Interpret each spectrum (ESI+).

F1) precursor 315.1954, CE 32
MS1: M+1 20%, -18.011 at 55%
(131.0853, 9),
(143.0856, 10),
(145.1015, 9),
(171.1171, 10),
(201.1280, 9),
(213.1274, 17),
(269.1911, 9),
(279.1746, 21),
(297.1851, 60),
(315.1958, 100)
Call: Level 3: related to the [M+H-2H2O]+ ion of Prostaglandin E2, CCCCCC(O)C=CC1C(O)CC(=O)C1CC=CCCCC(=O)O, with -H2 (-2.0157 Da). 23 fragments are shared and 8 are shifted. That gives C20H27O3+. The link is tentative. Retention time: 11.7 min.
Peak assignments: 315.1958 C20H27O3+ precursor; 297.1851 C20H25O2+ (loss of H2O); 279.1746 C20H23O+ (loss of 2 H2O); 269.1911 C19H25O+ (loss of CH2O2); 213.1274 C15H17O+; 201.1280 C14H17O+; 145.1015 C11H13+; 143.0856 C11H11+; 131.0853 C10H11+

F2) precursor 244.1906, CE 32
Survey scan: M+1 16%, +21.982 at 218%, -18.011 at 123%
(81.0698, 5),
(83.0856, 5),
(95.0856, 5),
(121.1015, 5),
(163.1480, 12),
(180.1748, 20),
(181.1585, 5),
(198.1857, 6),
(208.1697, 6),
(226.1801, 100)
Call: Likely formula C13H25NO3 ([M+H]+, ion C13H26NO3+). Retention time: 11.7 min.
Ranked candidates for C13H25NO3 [M+H]+: 13-amino-13-oxotridecanoic acid, NC(=O)CCCCCCCCCCCC(=O)O (in silico), p=0.21; not listed, p=0.79
Peak assignments: 226.1801 C13H24NO2+ (loss of H2O); 208.1697 C13H22NO+ (loss of 2 H2O); 198.1857 C12H24NO+ (loss of CH2O2); 181.1585 C12H21O+ (loss of CH5NO2); 180.1748 C12H22N+ (loss of CH2O2 + H2O); 163.1480 C12H19+ (loss of CH7NO3); 121.1015 C9H13+; 95.0856 C7H11+; 83.0856 C6H11+; 81.0698 C6H9+

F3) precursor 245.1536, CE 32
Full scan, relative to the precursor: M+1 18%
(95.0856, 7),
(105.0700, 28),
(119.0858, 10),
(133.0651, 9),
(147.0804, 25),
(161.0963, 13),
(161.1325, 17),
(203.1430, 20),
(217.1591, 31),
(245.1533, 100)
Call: The ion is C16H21O2+. Retention time: 11.7 min.
Peak assignments: 245.1533 C16H21O2+ precursor; 217.1591 C15H21O+ (loss of CO); 203.1430 C14H19O+ (loss of C2H2O); 161.1325 C12H17+ (loss of C4H4O2); 161.0963 C11H13O+ (loss of C5H8O); 147.0804 C10H11O+ (loss of C6H10O); 133.0651 C9H9O+; 119.0858 C9H11+; 105.0700 C8H9+; 95.0856 C7H11+

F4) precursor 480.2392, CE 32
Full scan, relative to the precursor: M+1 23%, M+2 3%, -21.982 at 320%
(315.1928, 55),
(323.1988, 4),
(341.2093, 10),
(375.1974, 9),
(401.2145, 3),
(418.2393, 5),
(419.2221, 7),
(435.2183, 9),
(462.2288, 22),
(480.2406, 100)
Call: Likely formula C23H39NO6S ([M+Na]+, ion C23H39NNaO6S+). Retention time: 11.8 min.
Peak assignments: 480.2406 C23H39NNaO6S+ precursor; 462.2288 C23H37NNaO5S+ (loss of H2O); 435.2183 C22H36NaO5S+ (loss of CH3NO); 419.2221 C22H36NaO4S+ (loss of CH3NO2); 418.2393 C22H37NNaO3S+ (loss of CH2O3); 375.1974 C20H32NaO3S+; 341.2093 C20H30NaO3+; 315.1928 C18H28NaO3+

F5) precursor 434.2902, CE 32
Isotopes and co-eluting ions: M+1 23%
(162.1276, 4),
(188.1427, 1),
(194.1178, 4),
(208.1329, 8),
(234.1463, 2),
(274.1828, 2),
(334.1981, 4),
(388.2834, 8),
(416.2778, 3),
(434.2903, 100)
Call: The ion is C25H40NO5+. Retention time: 11.5 min.
Peak assignments: 434.2903 C25H40NO5+ precursor; 208.1329 C12H18NO2+; 194.1178 C11H16NO2+; 188.1427 C13H18N+; 162.1276 C11H16N+

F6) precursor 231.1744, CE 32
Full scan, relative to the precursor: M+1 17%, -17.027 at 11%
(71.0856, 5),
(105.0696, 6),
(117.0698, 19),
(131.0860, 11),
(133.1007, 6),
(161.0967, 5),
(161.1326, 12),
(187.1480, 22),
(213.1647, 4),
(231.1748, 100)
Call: The ion is C16H23O+. Possibly formed in the source. Retention time: 11.3 min.
Peak assignments: 231.1748 C16H23O+ precursor; 213.1647 C16H21+ (loss of H2O); 187.1480 C14H19+ (loss of C2H4O); 161.1326 C12H17+ (loss of C4H6O); 161.0967 C11H13O+ (loss of C5H10); 133.1007 C10H13+ (loss of C6H10O); 131.0860 C10H11+; 117.0698 C9H9+; 105.0696 C8H9+; 71.0856 C5H11+

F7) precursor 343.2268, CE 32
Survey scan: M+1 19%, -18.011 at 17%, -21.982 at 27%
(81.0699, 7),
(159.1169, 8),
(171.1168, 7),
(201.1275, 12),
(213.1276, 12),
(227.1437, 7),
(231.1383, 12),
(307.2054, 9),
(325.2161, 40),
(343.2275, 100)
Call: The ion is C22H31O3+. Retention time: 11.6 min.
Peak assignments: 343.2275 C22H31O3+ precursor; 325.2161 C22H29O2+ (loss of H2O); 307.2054 C22H27O+ (loss of 2 H2O); 231.1383 C15H19O2+; 227.1437 C16H19O+; 213.1276 C15H17O+; 201.1275 C14H17O+; 171.1168 C13H15+; 159.1169 C12H15+; 81.0699 C6H9+

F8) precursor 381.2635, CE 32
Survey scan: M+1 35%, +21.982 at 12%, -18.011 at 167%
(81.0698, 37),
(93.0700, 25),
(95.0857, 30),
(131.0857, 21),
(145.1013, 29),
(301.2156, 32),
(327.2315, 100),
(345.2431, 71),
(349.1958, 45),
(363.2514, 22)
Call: The ion is C22H37O5+. Retention time: 11.4 min.
Peak assignments: 345.2431 C22H33O3+ (loss of 2 H2O); 327.2315 C22H31O2+ (loss of 3 H2O); 301.2156 C20H29O2+ (loss of C2H8O3); 145.1013 C11H13+; 131.0857 C10H11+; 95.0857 C7H11+; 93.0700 C7H9+; 81.0698 C6H9+

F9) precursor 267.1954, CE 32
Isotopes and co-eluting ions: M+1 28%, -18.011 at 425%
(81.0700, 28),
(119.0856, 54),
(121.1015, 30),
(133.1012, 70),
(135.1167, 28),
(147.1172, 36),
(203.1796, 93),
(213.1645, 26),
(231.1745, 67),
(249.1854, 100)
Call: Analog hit: 12,15-dihydroxy-7-methyl-8-oxabicyclo[11.3.0]hexadeca-2,10-dien-9-one | CC1CCCC=CC2CC(O)CC2C(O)C=CC(=O)O1 | [M+H-H2O]+ | delta +4.0313 | +H4. (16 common, 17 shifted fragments) Ion formula C16H27O3+. Reads as four more hydrogens. Treat the relationship as a lead only. Retention time: 11.3 min.
Peak assignments: 249.1854 C16H25O2+ (loss of H2O); 231.1745 C16H23O+ (loss of 2 H2O); 213.1645 C16H21+ (loss of 3 H2O); 203.1796 C15H23+ (loss of CH2O2 + H2O); 147.1172 C11H15+; 135.1167 C10H15+; 133.1012 C10H13+; 121.1015 C9H13+; 119.0856 C9H11+; 81.0700 C6H9+

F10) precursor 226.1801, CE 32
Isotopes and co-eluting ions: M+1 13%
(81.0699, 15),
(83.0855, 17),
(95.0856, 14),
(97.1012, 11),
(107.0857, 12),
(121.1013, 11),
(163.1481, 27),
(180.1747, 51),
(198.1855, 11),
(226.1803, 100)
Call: The ion is C13H24NO2+. Possibly formed in the source. Retention time: 11.7 min.
Peak assignments: 226.1803 C13H24NO2+ precursor; 198.1855 C12H24NO+ (loss of CO); 180.1747 C12H22N+ (loss of CH2O2); 163.1481 C12H19+ (loss of CH5NO2); 121.1013 C9H13+; 107.0857 C8H11+; 97.1012 C7H13+; 95.0856 C7H11+; 83.0855 C6H11+; 81.0699 C6H9+

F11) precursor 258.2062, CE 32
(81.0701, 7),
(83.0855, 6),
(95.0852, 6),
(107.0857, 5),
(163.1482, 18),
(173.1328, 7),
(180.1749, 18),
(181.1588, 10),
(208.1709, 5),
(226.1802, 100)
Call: Likely formula C14H27NO3 ([M+H]+, ion C14H28NO3+). Retention time: 11.7 min.
Ranked candidates for C14H27NO3 [M+H]+: COC(=O)CCCCCCCCCCCC(N)=O (in silico), p=0.09; 14-amino-14-oxotetradecanoic acid, NC(=O)CCCCCCCCCCCCC(=O)O (in silico), p=0.03; not listed, p=0.88
Peak assignments: 226.1802 C13H24NO2+ (loss of CH4O); 181.1588 C12H21O+ (loss of C2H7NO2); 180.1749 C12H22N+ (loss of C2H6O3); 173.1328 C13H17+ (loss of CH11NO3); 163.1482 C12H19+ (loss of C2H9NO3); 107.0857 C8H11+; 95.0852 C7H11+; 83.0855 C6H11+; 81.0701 C6H9+

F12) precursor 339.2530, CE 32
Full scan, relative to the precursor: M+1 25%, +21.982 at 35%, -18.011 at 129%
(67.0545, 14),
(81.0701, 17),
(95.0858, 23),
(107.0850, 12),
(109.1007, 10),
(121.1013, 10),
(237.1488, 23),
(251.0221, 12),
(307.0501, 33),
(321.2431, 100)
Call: Likely formula C20H34O4 ([M+H]+, ion C20H35O4+). Retention time: 11.4 min.
Peak assignments: 321.2431 C20H33O3+ (loss of H2O); 237.1488 C14H21O3+; 121.1013 C9H13+; 109.1007 C8H13+; 107.0850 C8H11+; 95.0858 C7H11+; 81.0701 C6H9+; 67.0545 C5H7+

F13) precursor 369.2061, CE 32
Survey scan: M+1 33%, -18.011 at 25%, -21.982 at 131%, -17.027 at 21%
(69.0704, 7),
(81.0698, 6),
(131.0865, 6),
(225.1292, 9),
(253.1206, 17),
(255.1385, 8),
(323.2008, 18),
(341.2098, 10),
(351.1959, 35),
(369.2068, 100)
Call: The ion is C23H29O4+. Retention time: 11.6 min.
Peak assignments: 369.2068 C23H29O4+ precursor; 351.1959 C23H27O3+ (loss of H2O); 323.2008 C22H27O2+ (loss of CH2O2); 255.1385 C17H19O2+; 131.0865 C10H11+; 81.0698 C6H9+; 69.0704 C5H9+

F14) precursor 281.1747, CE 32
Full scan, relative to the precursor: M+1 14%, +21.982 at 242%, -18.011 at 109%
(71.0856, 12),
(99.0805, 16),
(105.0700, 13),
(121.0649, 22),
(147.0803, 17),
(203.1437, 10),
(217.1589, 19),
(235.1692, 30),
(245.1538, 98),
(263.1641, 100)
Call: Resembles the [M+H]+ spectrum of 9a-hydroxy-3,4a,5-trimethyl-5,6,7,8,8a,9-hexahydro-4H-benzo[f][1]benzofuran-2-one (CC1=C2CC3(C)C(C)CCCC3CC2(O)OC1=O, m/z 251.1642); the precursor differs by +CH2O. (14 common, 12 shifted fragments) Formula C16H24O4, [M+H]+. Treat the relationship as a lead only. Retention time: 11.7 min.
Peak assignments: 263.1641 C16H23O3+ (loss of H2O); 245.1538 C16H21O2+ (loss of 2 H2O); 235.1692 C15H23O2+ (loss of CH2O2); 217.1589 C15H21O+ (loss of CH2O2 + H2O); 147.0803 C10H11O+; 121.0649 C8H9O+; 105.0700 C8H9+; 99.0805 C6H11O+

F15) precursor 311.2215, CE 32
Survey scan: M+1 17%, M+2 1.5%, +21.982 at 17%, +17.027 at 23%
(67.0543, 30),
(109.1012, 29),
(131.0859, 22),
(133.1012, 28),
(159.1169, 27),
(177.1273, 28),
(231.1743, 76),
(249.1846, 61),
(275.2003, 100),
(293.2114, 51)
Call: The ion is C18H31O4+. Retention time: 11.3 min.
Peak assignments: 293.2114 C18H29O3+ (loss of H2O); 275.2003 C18H27O2+ (loss of 2 H2O); 249.1846 C16H25O2+ (loss of C2H6O2); 231.1743 C16H23O+ (loss of C2H8O3); 177.1273 C12H17O+; 159.1169 C12H15+; 133.1012 C10H13+; 131.0859 C10H11+; 109.1012 C8H13+; 67.0543 C5H7+

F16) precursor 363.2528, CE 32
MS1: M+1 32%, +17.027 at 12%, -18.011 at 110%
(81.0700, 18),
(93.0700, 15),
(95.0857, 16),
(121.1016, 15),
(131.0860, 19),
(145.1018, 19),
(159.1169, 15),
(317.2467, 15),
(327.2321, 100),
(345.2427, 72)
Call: The ion is C22H35O4+. Retention time: 11.4 min.
Peak assignments: 345.2427 C22H33O3+ (loss of H2O); 327.2321 C22H31O2+ (loss of 2 H2O); 317.2467 C21H33O2+ (loss of CH2O2); 159.1169 C12H15+; 145.1018 C11H13+; 131.0860 C10H11+; 121.1016 C9H13+; 95.0857 C7H11+; 93.0700 C7H9+; 81.0700 C6H9+

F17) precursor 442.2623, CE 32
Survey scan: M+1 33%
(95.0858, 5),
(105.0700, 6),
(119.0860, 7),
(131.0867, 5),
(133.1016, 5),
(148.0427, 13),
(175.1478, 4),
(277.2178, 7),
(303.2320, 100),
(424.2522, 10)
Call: Likely formula C23H39NO5S ([M+H]+, ion C23H40NO5S+). Retention time: 11.3 min.
Ranked candidates for C23H39NO5S [M+H]+: Leukotriene E3, CCCCCCCCC=CC=CC=CC(SCC(N)C(=O)O)C(O)CCCC(=O)O, p=0.10; not listed, p=0.90
Peak assignments: 424.2522 C23H38NO4S+ (loss of H2O); 303.2320 C20H31O2+; 175.1478 C13H19+; 148.0427 C5H10NO2S+; 133.1016 C10H13+; 119.0860 C9H11+; 105.0700 C8H9+; 95.0858 C7H11+

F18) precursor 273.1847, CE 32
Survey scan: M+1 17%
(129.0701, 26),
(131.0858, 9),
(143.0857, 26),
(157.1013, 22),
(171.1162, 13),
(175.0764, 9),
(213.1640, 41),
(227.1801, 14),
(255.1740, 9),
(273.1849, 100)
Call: The ion is C18H25O2+. Possibly formed in the source. Retention time: 11.4 min.
Peak assignments: 273.1849 C18H25O2+ precursor; 255.1740 C18H23O+ (loss of H2O); 227.1801 C17H23+ (loss of CH2O2); 213.1640 C16H21+ (loss of C2H4O2); 175.0764 C11H11O2+ (loss of C7H14); 171.1162 C13H15+; 157.1013 C12H13+; 143.0857 C11H11+; 131.0858 C10H11+; 129.0701 C10H9+

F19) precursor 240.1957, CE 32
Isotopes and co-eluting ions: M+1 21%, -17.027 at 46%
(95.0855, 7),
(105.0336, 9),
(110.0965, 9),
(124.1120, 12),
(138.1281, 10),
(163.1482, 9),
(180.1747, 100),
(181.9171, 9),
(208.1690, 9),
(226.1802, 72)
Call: The ion is C14H26NO2+. Retention time: 11.7 min.
Peak assignments: 226.1802 C13H24NO2+ (loss of CH2); 208.1690 C13H22NO+ (loss of CH4O); 180.1747 C12H22N+ (loss of C2H4O2); 163.1482 C12H19+ (loss of C2H7NO2); 138.1281 C9H16N+; 124.1120 C8H14N+; 110.0965 C7H12N+; 105.0336 C7H5O+; 95.0855 C7H11+

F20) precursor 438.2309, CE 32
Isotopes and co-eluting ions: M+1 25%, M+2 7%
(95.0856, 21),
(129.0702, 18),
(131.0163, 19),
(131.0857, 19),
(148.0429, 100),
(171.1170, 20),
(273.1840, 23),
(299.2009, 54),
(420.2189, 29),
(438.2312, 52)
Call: The ion is C23H36NO5S+. Retention time: 11.3 min.
Peak assignments: 438.2312 C23H36NO5S+ precursor; 299.2009 C20H27O2+; 171.1170 C13H15+; 148.0429 C5H10NO2S+; 131.0857 C10H11+; 131.0163 C5H7O2S+; 129.0702 C10H9+; 95.0856 C7H11+

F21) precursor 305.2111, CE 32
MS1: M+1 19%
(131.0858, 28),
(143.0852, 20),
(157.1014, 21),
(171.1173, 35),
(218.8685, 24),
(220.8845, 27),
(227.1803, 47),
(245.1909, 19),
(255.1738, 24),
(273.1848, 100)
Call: The ion is C19H29O3+. Retention time: 11.3 min.
Peak assignments: 273.1848 C18H25O2+ (loss of CH4O); 255.1738 C18H23O+ (loss of CH6O2); 245.1909 C17H25O+ (loss of C2H4O2); 227.1803 C17H23+ (loss of C2H6O3); 171.1173 C13H15+; 157.1014 C12H13+; 143.0852 C11H11+; 131.0858 C10H11+

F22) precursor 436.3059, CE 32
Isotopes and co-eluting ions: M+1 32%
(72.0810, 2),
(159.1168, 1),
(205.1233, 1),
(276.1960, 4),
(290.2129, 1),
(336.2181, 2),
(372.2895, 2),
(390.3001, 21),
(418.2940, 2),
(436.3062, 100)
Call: The ion is C25H42NO5+. Retention time: 11.4 min.
Peak assignments: 436.3062 C25H42NO5+ precursor; 418.2940 C25H40NO4+ (loss of H2O); 390.3001 C24H40NO3+ (loss of CH2O2); 372.2895 C24H38NO2+ (loss of CH2O2 + H2O); 336.2181 C19H30NO4+; 276.1960 C17H26NO2+; 205.1233 C13H17O2+; 159.1168 C12H15+; 72.0810 C4H10N+

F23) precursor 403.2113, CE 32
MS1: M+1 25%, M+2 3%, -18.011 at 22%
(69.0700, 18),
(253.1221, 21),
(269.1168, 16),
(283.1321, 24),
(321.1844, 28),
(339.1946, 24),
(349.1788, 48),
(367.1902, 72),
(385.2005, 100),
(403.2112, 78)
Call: The ion is C23H31O6+. Retention time: 11.4 min.
Peak assignments: 403.2112 C23H31O6+ precursor; 385.2005 C23H29O5+ (loss of H2O); 367.1902 C23H27O4+ (loss of 2 H2O); 349.1788 C23H25O3+ (loss of 3 H2O); 339.1946 C22H27O3+ (loss of CH2O2 + H2O); 321.1844 C22H25O2+ (loss of CH6O4); 283.1321 C18H19O3+; 269.1168 C17H17O3+; 253.1221 C17H17O2+; 69.0700 C5H9+

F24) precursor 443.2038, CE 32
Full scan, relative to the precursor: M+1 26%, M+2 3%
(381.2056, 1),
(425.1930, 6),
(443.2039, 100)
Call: The ion is C23H32NaO7+. Retention time: 11.4 min.
Peak assignments: 443.2039 C23H32NaO7+ precursor; 425.1930 C23H30NaO6+ (loss of H2O)

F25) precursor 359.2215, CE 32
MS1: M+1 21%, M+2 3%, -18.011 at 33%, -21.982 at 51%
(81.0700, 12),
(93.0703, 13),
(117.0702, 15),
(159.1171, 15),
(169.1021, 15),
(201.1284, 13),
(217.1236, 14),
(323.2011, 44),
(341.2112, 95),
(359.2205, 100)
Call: The ion is C22H31O4+. Retention time: 11.3 min.
Peak assignments: 359.2205 C22H31O4+ precursor; 341.2112 C22H29O3+ (loss of H2O); 323.2011 C22H27O2+ (loss of 2 H2O); 201.1284 C14H17O+; 169.1021 C13H13+; 159.1171 C12H15+; 117.0702 C9H9+; 93.0703 C7H9+; 81.0700 C6H9+

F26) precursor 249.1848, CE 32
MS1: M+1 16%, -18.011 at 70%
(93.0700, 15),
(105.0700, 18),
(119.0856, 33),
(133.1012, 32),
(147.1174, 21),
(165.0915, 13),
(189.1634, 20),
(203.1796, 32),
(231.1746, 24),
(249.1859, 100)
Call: The ion is C16H25O2+. Retention time: 11.3 min.
Peak assignments: 249.1859 C16H25O2+ precursor; 231.1746 C16H23O+ (loss of H2O); 203.1796 C15H23+ (loss of CH2O2); 189.1634 C14H21+ (loss of C2H4O2); 165.0915 C10H13O2+ (loss of C6H12); 147.1174 C11H15+; 133.1012 C10H13+; 119.0856 C9H11+; 105.0700 C8H9+; 93.0700 C7H9+

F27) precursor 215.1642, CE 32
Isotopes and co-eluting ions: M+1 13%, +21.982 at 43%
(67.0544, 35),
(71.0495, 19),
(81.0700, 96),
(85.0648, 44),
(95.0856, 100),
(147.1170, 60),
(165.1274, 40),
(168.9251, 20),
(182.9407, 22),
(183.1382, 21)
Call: Likely formula C12H22O3 ([M+H]+, ion C12H23O3+). Retention time: 11.5 min.
Peak assignments: 183.1382 C11H19O2+ (loss of CH4O); 165.1274 C11H17O+ (loss of CH6O2); 147.1170 C11H15+ (loss of CH8O3); 95.0856 C7H11+; 85.0648 C5H9O+; 81.0700 C6H9+; 71.0495 C4H7O+; 67.0544 C5H7+

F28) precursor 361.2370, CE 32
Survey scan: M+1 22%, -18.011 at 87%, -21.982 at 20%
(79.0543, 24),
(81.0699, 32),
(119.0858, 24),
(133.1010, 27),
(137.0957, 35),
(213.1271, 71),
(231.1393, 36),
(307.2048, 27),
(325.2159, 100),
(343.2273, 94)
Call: The ion is C22H33O4+. Retention time: 11.7 min.
Peak assignments: 343.2273 C22H31O3+ (loss of H2O); 325.2159 C22H29O2+ (loss of 2 H2O); 307.2048 C22H27O+ (loss of 3 H2O); 213.1271 C15H17O+; 137.0957 C9H13O+; 133.1010 C10H13+; 119.0858 C9H11+; 81.0699 C6H9+; 79.0543 C6H7+

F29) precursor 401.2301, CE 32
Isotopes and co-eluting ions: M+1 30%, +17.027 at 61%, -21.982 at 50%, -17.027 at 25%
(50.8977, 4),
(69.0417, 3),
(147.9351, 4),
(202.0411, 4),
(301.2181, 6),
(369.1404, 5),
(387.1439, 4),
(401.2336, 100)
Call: Unknown. Retention time: 11.8 min.

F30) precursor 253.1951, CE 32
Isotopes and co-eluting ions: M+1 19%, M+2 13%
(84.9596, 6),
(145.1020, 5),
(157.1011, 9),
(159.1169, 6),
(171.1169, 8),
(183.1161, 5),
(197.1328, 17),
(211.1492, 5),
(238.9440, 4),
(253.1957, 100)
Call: The ion is C19H25+. Retention time: 11.6 min.
Peak assignments: 253.1957 C19H25+ precursor; 211.1492 C16H19+ (loss of C3H6); 197.1328 C15H17+ (loss of C4H8); 183.1161 C14H15+ (loss of C5H10); 171.1169 C13H15+ (loss of C6H10); 159.1169 C12H15+ (loss of C7H10); 157.1011 C12H13+ (loss of C7H12); 145.1020 C11H13+

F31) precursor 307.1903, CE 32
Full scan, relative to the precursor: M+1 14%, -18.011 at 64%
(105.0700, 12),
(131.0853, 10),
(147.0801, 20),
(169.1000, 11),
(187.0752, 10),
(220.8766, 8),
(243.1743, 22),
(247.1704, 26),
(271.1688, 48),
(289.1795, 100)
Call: The ion is C18H27O4+. Retention time: 11.5 min.
Peak assignments: 289.1795 C18H25O3+ (loss of H2O); 271.1688 C18H23O2+ (loss of 2 H2O); 247.1704 C16H23O2+ (loss of C2H4O2); 243.1743 C17H23O+ (loss of CH2O2 + H2O); 147.0801 C10H11O+; 131.0853 C10H11+; 105.0700 C8H9+

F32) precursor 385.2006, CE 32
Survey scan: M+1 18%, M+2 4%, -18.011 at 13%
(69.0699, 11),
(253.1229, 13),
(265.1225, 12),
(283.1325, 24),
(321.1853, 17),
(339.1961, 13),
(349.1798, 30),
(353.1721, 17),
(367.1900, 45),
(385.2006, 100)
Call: The ion is C23H29O5+. Retention time: 11.4 min.
Peak assignments: 385.2006 C23H29O5+ precursor; 367.1900 C23H27O4+ (loss of H2O); 349.1798 C23H25O3+ (loss of 2 H2O); 339.1961 C22H27O3+ (loss of CH2O2); 321.1853 C22H25O2+ (loss of CH2O2 + H2O); 283.1325 C18H19O3+; 265.1225 C18H17O2+; 253.1229 C17H17O2+; 69.0699 C5H9+

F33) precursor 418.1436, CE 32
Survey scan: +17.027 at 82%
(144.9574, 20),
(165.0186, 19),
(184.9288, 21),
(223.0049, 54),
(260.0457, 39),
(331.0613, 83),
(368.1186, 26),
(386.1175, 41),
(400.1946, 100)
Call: Not annotated. Retention time: 11.7 min.

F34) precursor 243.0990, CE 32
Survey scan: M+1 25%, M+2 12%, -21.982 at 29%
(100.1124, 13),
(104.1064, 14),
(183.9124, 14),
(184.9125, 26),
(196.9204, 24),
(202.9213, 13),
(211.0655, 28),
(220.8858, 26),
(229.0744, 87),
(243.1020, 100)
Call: Not annotated. Retention time: 11.4 min.

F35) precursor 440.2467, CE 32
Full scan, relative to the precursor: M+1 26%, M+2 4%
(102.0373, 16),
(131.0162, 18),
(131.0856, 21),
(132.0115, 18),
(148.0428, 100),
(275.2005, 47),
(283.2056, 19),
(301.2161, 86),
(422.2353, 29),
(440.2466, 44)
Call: The ion is C23H38NO5S+. Retention time: 11.8 min.
Peak assignments: 440.2466 C23H38NO5S+ precursor; 422.2353 C23H36NO4S+ (loss of H2O); 301.2161 C20H29O2+; 283.2056 C20H27O+; 275.2005 C18H27O2+; 148.0428 C5H10NO2S+; 132.0115 C4H6NO2S+; 131.0856 C10H11+; 131.0162 C5H7O2S+; 102.0373 C4H8NS+

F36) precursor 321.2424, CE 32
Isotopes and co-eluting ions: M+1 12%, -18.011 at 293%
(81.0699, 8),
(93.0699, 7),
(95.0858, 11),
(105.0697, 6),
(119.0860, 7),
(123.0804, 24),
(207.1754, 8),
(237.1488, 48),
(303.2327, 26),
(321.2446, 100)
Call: The ion is C20H33O3+. Retention time: 11.3 min.
Peak assignments: 321.2446 C20H33O3+ precursor; 303.2327 C20H31O2+ (loss of H2O); 237.1488 C14H21O3+ (loss of C6H12); 207.1754 C14H23O+; 123.0804 C8H11O+; 119.0860 C9H11+; 105.0697 C8H9+; 95.0858 C7H11+; 93.0699 C7H9+; 81.0699 C6H9+

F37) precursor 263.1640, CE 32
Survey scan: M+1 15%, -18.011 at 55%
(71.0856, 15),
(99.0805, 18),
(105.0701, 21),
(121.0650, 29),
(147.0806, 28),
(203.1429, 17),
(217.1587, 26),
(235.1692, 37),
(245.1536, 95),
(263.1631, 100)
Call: Level 3: related to the [M+H]+ ion of Terrecyclic Acid, C=C1C(=O)CC2C3CCC(C(=O)O)C12CC3(C)C, with +CH2 (+14.0157 Da). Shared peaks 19, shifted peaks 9. Likely C16H22O3, observed as [M+H]+. The formula is firmer than the structure. Retention time: 11.7 min.
Peak assignments: 263.1631 C16H23O3+ precursor; 245.1536 C16H21O2+ (loss of H2O); 235.1692 C15H23O2+ (loss of CO); 217.1587 C15H21O+ (loss of CH2O2); 203.1429 C14H19O+ (loss of C2H4O2); 147.0806 C10H11O+; 105.0701 C8H9+

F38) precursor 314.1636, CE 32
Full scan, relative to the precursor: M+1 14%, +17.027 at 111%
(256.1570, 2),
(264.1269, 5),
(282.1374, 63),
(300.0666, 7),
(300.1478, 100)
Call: No annotation. Retention time: 11.7 min.

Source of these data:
Source: Homo sapiens
Instrument: Thermo Q Exactive HF-X Orbitrap
Clinical group: normal semen quality
Material: seminal plasma
Birth outcome: Live birth
Run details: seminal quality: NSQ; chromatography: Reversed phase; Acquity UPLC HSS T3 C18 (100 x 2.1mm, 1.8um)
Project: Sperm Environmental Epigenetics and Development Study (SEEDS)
